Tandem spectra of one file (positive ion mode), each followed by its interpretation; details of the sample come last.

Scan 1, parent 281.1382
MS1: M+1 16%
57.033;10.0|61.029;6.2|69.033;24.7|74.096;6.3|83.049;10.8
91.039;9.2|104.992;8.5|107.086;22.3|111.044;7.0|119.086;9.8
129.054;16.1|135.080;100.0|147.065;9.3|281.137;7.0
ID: The ion is C15H21O5+. Confidence 1.00. Elutes at 53 s. Collision energy 30.
Structure candidates for C15H22O6 [M+H-H2O]+, most likely first: Cc1ccc(C2OC(CO)C(O)C(C(O)CO)O2)cc1C, p=27% | Cc1ccc(C2OCC(O)C(C(O)C(O)CO)O2)cc1C, p=9% | Cc1ccc(C2OCC(O)C(C(O)C(O)CO)O2)c(C)c1, p=7% | none of these, p=57%
Peaks: m/z 57.033 C3H5O+ | m/z 61.029 C2H5O2+ | m/z 69.033 C4H5O+ | m/z 83.049 C5H7O+ | m/z 91.039 C3H7O3+ | m/z 107.086 C8H11+ | m/z 111.044 C6H7O2+ | m/z 119.086 C9H11+ | m/z 129.054 C6H9O3+ | m/z 135.080 C9H11O+ | m/z 147.065 C6H11O4+ | m/z 281.137 precursor

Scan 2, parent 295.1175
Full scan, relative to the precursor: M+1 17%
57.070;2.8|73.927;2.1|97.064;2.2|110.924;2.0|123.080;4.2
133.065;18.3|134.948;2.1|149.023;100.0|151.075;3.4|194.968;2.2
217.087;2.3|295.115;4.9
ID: Best ion formula, uncertain: C15H19O6+. Confidence 0.83. Elutes at 59 s. Collision energy 30.
Peaks: m/z 123.080 C8H11O+ | m/z 133.065 C9H9O+ | m/z 149.023 C8H5O3+ | m/z 295.115 precursor

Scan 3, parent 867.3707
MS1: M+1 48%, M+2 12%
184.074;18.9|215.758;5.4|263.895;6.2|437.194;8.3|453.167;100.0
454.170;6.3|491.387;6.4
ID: Unassigned. Elutes at 54 s. Collision energy 30.

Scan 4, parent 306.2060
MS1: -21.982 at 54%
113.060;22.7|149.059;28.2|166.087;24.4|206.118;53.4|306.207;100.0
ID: The ion is C18H28NO3+. Confidence 0.98. Elutes at 62 s. Collision energy 30.
Peaks: m/z 113.060 C6H9O2+ | m/z 149.059 C9H9O2+ | m/z 166.087 C9H12NO2+ | m/z 206.118 C12H16NO2+ | m/z 306.207 precursor

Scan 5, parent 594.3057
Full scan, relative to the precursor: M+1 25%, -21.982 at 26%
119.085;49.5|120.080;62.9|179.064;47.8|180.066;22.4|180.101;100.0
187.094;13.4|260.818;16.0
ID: Unassigned. Elutes at 51 s. Collision energy 30.

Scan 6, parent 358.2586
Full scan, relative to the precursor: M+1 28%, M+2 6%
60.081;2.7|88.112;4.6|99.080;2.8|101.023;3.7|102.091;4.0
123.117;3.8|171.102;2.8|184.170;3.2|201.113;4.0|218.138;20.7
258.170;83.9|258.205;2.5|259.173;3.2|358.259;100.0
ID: C19H36NO5+; most likely C19H35NO5 as [M+H]+. No structure assigned. Class: Fatty Acyls. Confidence 0.93. Elutes at 59 s. Collision energy 30.
Structure candidates for C19H35NO5 [M+H]+, most likely first: CCC(CC)(C(=O)OC)C(=O)OCCN1C(C)(C)CC(O)CC1(C)C, p=16% | CCCCOC(=O)CCC(=O)OCCN1C(C)(C)CC(O)CC1(C)C (in silico), p=13% | none of these, p=71%
Peaks: m/z 88.112 C5H14N+ | m/z 101.023 C4H5O3+ | m/z 102.091 C5H12NO+ | m/z 123.117 C9H15+ | m/z 201.113 C10H17O4+ | m/z 218.138 C10H20NO4+ | m/z 258.170 C13H24NO4+ | m/z 358.259 precursor

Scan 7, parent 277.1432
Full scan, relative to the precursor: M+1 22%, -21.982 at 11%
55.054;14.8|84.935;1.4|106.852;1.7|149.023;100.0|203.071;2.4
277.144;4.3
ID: The ion is C16H21O4+. Confidence 0.96. Elutes at 61 s. Collision energy 30.
Peaks: m/z 55.054 C4H7+ | m/z 149.023 C8H5O3+ | m/z 277.144 precursor

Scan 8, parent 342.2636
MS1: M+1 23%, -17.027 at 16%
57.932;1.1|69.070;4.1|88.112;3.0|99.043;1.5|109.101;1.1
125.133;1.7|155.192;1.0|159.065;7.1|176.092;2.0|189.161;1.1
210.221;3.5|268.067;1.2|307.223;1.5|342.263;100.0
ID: The ion is C19H36NO4+. Confidence 0.97. Elutes at 59 s. Collision energy 30.
Peaks: m/z 69.070 C5H9+ | m/z 88.112 C5H14N+ | m/z 99.043 C5H7O2+ | m/z 109.101 C8H13+ | m/z 125.133 C9H17+ | m/z 159.065 C7H11O4+ | m/z 176.092 C7H14NO4+ | m/z 210.221 C14H28N+ | m/z 342.263 precursor

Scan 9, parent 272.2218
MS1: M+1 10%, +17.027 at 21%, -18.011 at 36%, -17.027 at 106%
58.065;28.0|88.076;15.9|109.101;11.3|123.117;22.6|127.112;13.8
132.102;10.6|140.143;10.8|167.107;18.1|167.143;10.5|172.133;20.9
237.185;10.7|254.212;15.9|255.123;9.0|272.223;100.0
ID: The ion is C15H30NO3+. Confidence 1.00. Elutes at 56 s. Collision energy 30.
Peaks: m/z 109.101 C8H13+ | m/z 123.117 C9H15+ | m/z 127.112 C8H15O+ | m/z 167.143 C11H19O+ | m/z 172.133 C9H18NO2+ | m/z 237.185 C15H25O2+ (H2O + NH3 lost) | m/z 254.212 C15H28NO2+ (H2O lost) | m/z 272.223 precursor

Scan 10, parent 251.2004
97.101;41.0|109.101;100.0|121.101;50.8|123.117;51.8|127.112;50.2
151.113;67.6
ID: The ion is C16H27O2+. Confidence 0.94. Elutes at 58 s. Collision energy 30.
Peaks: m/z 97.101 C7H13+ | m/z 109.101 C8H13+ | m/z 121.101 C9H13+ | m/z 123.117 C9H15+ | m/z 127.112 C8H15O+

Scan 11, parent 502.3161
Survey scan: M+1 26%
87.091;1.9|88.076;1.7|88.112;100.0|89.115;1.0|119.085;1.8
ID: Precursor ion composition C29H44NO6+; no structure assigned. Elutes at 54 s. Collision energy 30.

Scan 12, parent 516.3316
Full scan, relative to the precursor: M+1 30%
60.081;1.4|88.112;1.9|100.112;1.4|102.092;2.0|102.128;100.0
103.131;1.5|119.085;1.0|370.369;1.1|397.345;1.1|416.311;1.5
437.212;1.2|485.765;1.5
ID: Precursor ion composition C30H46NO6+; no structure assigned. Elutes at 60 s. Collision energy 30.
Peaks: m/z 102.128 C6H16N+

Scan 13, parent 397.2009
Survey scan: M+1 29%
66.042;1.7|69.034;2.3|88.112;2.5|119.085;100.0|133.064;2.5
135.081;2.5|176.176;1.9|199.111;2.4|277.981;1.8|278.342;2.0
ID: The ion is C24H29O5+. Confidence 0.96. Elutes at 54 s. Collision energy 30.
Structure candidates for C24H30O6 [M+H-H2O]+, most likely first: Dimethyldibenzylidene sorbitol, Cc1ccc(C2OC3COC(c4ccc(C)c(C)c4)OC3C(C(O)CO)O2)cc1C, p=21% | Cc1ccc(C)c(C2OC3COC(c4cc(C)ccc4C)OC3C(C(O)CO)O2)c1, p=7% | none of these, p=72%
Peaks: m/z 119.085 C9H11+

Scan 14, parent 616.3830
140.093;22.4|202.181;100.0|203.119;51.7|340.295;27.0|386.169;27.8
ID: No annotation. Elutes at 49 s. Collision energy 30.

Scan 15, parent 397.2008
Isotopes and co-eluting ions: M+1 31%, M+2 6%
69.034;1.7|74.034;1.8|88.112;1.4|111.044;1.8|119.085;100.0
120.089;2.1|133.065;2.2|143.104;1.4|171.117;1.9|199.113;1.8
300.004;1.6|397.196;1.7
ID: The ion is C24H29O5+. Confidence 0.96. Elutes at 60 s. Collision energy 30.
Structure candidates for C24H30O6 [M+H-H2O]+, most likely first: Dimethyldibenzylidene sorbitol, Cc1ccc(C2OC3COC(c4ccc(C)c(C)c4)OC3C(C(O)CO)O2)cc1C, p=21% | Cc1ccc(C)c(C2OC3COC(c4cc(C)ccc4C)OC3C(C(O)CO)O2)c1, p=7% | none of these, p=72%
Peaks: m/z 119.085 C9H11+ | m/z 397.196 precursor

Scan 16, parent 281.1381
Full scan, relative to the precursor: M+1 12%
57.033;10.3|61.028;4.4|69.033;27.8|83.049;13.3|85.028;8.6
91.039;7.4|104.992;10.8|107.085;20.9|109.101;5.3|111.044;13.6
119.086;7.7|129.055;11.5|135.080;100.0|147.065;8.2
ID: The ion is C15H21O5+. Confidence 1.00. Elutes at 59 s. Collision energy 30.
Structure candidates for C15H22O6 [M+H-H2O]+, most likely first: Cc1ccc(C2OC(CO)C(O)C(C(O)CO)O2)cc1C, p=27% | Cc1ccc(C2OCC(O)C(C(O)C(O)CO)O2)cc1C, p=9% | Cc1ccc(C2OCC(O)C(C(O)C(O)CO)O2)c(C)c1, p=7% | none of these, p=57%
Peaks: m/z 57.033 C3H5O+ | m/z 61.028 C2H5O2+ | m/z 69.033 C4H5O+ | m/z 83.049 C5H7O+ | m/z 85.028 C4H5O2+ | m/z 91.039 C3H7O3+ | m/z 107.085 C8H11+ | m/z 109.101 C8H13+ | m/z 111.044 C6H7O2+ | m/z 119.086 C9H11+ | m/z 129.055 C6H9O3+ | m/z 135.080 C9H11O+ | m/z 147.065 C6H11O4+

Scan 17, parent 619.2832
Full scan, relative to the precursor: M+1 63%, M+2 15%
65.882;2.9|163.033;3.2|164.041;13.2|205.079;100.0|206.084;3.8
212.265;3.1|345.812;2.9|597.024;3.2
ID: Not annotated. Elutes at 62 s. Collision energy 30.

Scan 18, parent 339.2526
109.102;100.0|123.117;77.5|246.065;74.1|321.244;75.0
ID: The ion is C20H35O4+. Confidence 0.93. Elutes at 58 s. Collision energy 30.
Structure candidates for C20H34O4 [M+H]+, most likely first: Nuapapuin a methyl ester, COC(=O)C(C)C1CCC(C)(CCC2=C(C)CCCC2(C)C)OO1, p=26% | none of these, p=74%
Peaks: m/z 109.102 C8H13+ | m/z 123.117 C9H15+

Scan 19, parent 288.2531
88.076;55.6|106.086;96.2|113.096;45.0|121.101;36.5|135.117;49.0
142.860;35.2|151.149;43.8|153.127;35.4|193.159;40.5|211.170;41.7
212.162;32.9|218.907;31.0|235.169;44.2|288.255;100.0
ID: The ion is C16H34NO3+. Confidence 0.97. Elutes at 53 s. Collision energy 30.
Peaks: m/z 113.096 C7H13O+ | m/z 121.101 C9H13+ | m/z 135.117 C10H15+ | m/z 151.149 C11H19+ | m/z 153.127 C10H17O+ | m/z 193.159 C13H21O+ (C3H13NO2 lost) | m/z 211.170 C13H23O2+ (C3H11NO lost) | m/z 288.255 precursor

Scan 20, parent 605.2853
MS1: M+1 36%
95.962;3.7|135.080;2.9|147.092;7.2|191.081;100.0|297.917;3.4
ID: Unknown. Elutes at 59 s. Collision energy 30.

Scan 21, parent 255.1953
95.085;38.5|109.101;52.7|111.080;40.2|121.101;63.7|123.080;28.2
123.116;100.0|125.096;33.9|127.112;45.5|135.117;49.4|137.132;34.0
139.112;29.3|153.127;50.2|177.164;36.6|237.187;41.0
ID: C15H27O3+; most likely C15H26O3 as [M+H]+. No structure assigned. Confidence 0.94. Elutes at 55 s. Collision energy 30.
Structure candidates for C15H26O3 [M+H]+, most likely first: 6-Acetoxydihydrotheaspirane, CC(=O)OC1(C)CCCC(C)(C)C12CCC(C)O2, p=13% | none of these, p=87%
Peaks: m/z 95.085 C7H11+ | m/z 109.101 C8H13+ | m/z 111.080 C7H11O+ | m/z 121.101 C9H13+ | m/z 123.080 C8H11O+ | m/z 123.116 C9H15+ | m/z 125.096 C8H13O+ | m/z 127.112 C8H15O+ | m/z 135.117 C10H15+ | m/z 137.132 C10H17+ | m/z 139.112 C9H15O+ | m/z 153.127 C10H17O+ | m/z 177.164 C13H21+ (C2H6O3 lost)

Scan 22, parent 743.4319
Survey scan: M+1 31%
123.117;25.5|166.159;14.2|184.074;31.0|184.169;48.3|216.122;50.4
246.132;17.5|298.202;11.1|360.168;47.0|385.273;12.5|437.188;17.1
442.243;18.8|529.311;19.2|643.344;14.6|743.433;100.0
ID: Unassigned. Elutes at 59 s. Collision energy 30.

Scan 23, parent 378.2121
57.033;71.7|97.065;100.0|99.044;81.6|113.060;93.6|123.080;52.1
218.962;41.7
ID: C17H32NO8+; most likely C17H28O8 as [M+NH4]+. No structure assigned. Confidence 0.90. Elutes at 50 s. Collision energy 30.
Structure candidates for C17H28O8 [M+NH4]+, most likely first: C(OCC(COCC1CO1)(COCC1CO1)COCC1CO1)C1CO1, p=29% | CCC(=O)OCC(COC(=O)CC)(COC(=O)CC)COC(=O)CC, p=5% | none of these, p=66%
Peaks: m/z 57.033 C3H5O+ | m/z 97.065 C6H9O+ | m/z 99.044 C5H7O2+ | m/z 113.060 C6H9O2+ | m/z 123.080 C8H11O+

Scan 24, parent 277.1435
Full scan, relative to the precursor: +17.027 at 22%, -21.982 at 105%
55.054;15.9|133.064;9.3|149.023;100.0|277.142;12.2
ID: The ion is C16H21O4+. Confidence 0.97. Elutes at 55 s. Collision energy 30.
Peaks: m/z 55.054 C4H7+ | m/z 133.064 C9H9O+ | m/z 149.023 C8H5O3+ | m/z 277.142 precursor

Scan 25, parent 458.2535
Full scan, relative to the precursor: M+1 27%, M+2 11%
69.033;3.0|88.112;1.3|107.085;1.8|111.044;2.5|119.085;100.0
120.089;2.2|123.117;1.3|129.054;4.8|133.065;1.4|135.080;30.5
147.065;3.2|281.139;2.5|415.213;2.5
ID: The ion is best explained as C26H36NO6+. Elutes at 59 s. Collision energy 30.
Peaks: m/z 119.085 C9H11+ | m/z 129.054 C6H9O3+ | m/z 135.080 C9H11O+

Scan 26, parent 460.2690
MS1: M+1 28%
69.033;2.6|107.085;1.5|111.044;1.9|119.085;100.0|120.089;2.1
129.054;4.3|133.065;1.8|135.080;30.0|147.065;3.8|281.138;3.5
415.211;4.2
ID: The ion is best explained as C26H38NO6+. Elutes at 57 s. Collision energy 30.
Peaks: m/z 119.085 C9H11+ | m/z 129.054 C6H9O3+ | m/z 135.080 C9H11O+ | m/z 415.211 C24H31O6+ (C2H7N lost)

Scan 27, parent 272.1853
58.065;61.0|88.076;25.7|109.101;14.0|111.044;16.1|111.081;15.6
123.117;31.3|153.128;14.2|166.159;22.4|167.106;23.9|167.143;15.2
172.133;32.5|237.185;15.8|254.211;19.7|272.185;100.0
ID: The ion is C14H26NO4+. Confidence 0.95. Elutes at 55 s. Collision energy 30.
Peaks: m/z 58.065 C3H8N+ | m/z 88.076 C4H10NO+ | m/z 109.101 C8H13+ | m/z 111.044 C6H7O2+ | m/z 111.081 C7H11O+ | m/z 123.117 C9H15+ | m/z 153.128 C10H17O+ | m/z 166.159 C11H20N+ | m/z 167.106 C10H15O2+ | m/z 167.143 C11H19O+ | m/z 172.133 C9H18NO2+ | m/z 272.185 precursor

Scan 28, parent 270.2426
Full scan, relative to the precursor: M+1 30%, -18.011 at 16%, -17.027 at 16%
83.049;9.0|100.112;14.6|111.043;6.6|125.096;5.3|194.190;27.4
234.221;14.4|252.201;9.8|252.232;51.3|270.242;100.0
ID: C16H32NO2+; most likely C16H31NO2 as [M+H]+. No structure assigned. Confidence 0.70. Elutes at 61 s. Collision energy 30.
Peaks: m/z 83.049 C5H7O+ | m/z 100.112 C6H14N+ | m/z 111.043 C6H7O2+ | m/z 125.096 C8H13O+ | m/z 194.190 C13H24N+ (C3H8O2 lost) | m/z 234.221 C16H28N+ (2 H2O lost) | m/z 252.232 C16H30NO+ (H2O lost) | m/z 270.242 precursor

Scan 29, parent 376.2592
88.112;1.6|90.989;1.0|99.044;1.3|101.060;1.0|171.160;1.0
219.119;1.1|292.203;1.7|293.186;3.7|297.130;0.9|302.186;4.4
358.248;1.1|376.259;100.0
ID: The ion is C21H34N3O3+. Another ion of the same compound would help confirm this. Confidence 0.91. Elutes at 60 s. Collision energy 30.
Peaks: m/z 88.112 C5H14N+ | m/z 99.044 C5H7O2+ | m/z 101.060 C5H9O2+ | m/z 292.203 C18H28O3+• | m/z 293.186 C16H25N2O3+ (C5H9N lost) | m/z 302.186 C17H24N3O2+ (C4H10O lost) | m/z 358.248 C21H32N3O2+ (H2O lost) | m/z 376.259 precursor

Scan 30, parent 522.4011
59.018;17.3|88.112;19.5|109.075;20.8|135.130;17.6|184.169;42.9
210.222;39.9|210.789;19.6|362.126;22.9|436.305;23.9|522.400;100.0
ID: Unknown. Elutes at 55 s. Collision energy 30.

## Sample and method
Organism: Caenorhabditis elegans
Mass spectrometer: Thermo Orbitrap ID-X Tribrid
Study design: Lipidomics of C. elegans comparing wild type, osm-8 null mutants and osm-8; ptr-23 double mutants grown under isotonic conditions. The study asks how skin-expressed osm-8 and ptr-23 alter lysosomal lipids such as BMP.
Medium: NGM plates with OP50, 51 mM NaCl
Method: positive mode lipidomics, C18
Material: whole worms (day 1 adults)
Time: day 1 adult
Genotype: osm-8(dr170) mutant
Project: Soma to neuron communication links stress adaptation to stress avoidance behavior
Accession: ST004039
